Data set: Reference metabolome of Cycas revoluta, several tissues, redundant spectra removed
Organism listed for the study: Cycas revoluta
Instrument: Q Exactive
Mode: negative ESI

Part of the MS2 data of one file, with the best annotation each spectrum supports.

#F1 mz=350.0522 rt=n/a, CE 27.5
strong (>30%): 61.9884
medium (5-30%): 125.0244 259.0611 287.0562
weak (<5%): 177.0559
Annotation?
Level 4: C15H12NO9-.
Fragment ions: 125.0244 = C6H5O3-; 177.0559 = C10H9O3- loss of C5H3NO6; 259.0611 = C14H11O5- loss of CHNO4

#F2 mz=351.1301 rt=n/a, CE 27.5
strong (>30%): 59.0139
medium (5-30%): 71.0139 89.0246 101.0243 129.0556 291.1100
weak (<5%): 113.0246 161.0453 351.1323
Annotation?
The ion is C14H23O10-. Estimated probability 1.00.
Fragment ions: 59.0139 = C2H3O2-; 71.0139 = C3H3O2-; 89.0246 = C3H5O3-; 101.0243 = C4H5O3-; 129.0556 = C6H9O3-; 291.1100 = C12H19O8- loss of C2H4O2; 351.1323 = C14H23O10- precursor

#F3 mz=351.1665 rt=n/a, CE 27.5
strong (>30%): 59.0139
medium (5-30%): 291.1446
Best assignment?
The ion is C15H27O9-. Estimated probability 0.96.
Fragment ions: 59.0139 = C2H3O2-; 291.1446 = C13H23O7- loss of C2H4O2

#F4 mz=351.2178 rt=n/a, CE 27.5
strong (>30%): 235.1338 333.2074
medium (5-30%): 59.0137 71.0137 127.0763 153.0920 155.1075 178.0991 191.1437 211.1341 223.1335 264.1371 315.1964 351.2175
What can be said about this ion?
C20H31O5-; most likely C20H32O5 as [M-H]-. No structure assigned. Likely class: Fatty Acyls. Estimated probability 0.99.
Ranked candidates for C20H32O5 [M-H]-: 15-keto Prostaglandin E1, CCCCCC(=O)C=CC1C(O)CC(=O)C1CCCCCCC(=O)O: 5%; 20-hydroxy prostaglandin A1, O=C(O)CCCCCCC1C(=O)C=CC1C=CC(O)CCCCCO: 5%; other: 90%
Fragment ions: 59.0137 = C2H3O2-; 71.0137 = C3H3O2-; 127.0763 = C7H11O2-; 153.0920 = C9H13O2- loss of C11H18O3; 155.1075 = C9H15O2- loss of C11H16O3; 191.1437 = C13H19O- loss of C7H12O4; 211.1341 = C12H19O3- loss of C8H12O2; 223.1335 = C13H19O3- loss of C7H12O2; 235.1338 = C14H19O3- loss of C6H12O2; 315.1964 = C20H27O3- loss of 2 H2O; 333.2074 = C20H29O4- loss of H2O; 351.2175 = C20H31O5- precursor

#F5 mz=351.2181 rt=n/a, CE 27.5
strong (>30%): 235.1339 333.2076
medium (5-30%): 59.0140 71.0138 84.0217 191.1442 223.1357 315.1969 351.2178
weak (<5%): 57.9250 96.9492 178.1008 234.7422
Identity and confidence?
C20H31O5-; most likely C20H32O5 as [M-H]-. No structure assigned. Likely class: Fatty Acyls. Estimated probability 0.98.
Ranked candidates for C20H32O5 [M-H]-: 15-keto Prostaglandin E1, CCCCCC(=O)C=CC1C(O)CC(=O)C1CCCCCCC(=O)O: 5%; 20-hydroxy prostaglandin A1, O=C(O)CCCCCCC1C(=O)C=CC1C=CC(O)CCCCCO: 5%; other: 90%
Fragment ions: 59.0140 = C2H3O2-; 71.0138 = C3H3O2-; 191.1442 = C13H19O- loss of C7H12O4; 235.1339 = C14H19O3- loss of C6H12O2; 315.1969 = C20H27O3- loss of 2 H2O; 333.2076 = C20H29O4- loss of H2O; 351.2178 = C20H31O5- precursor
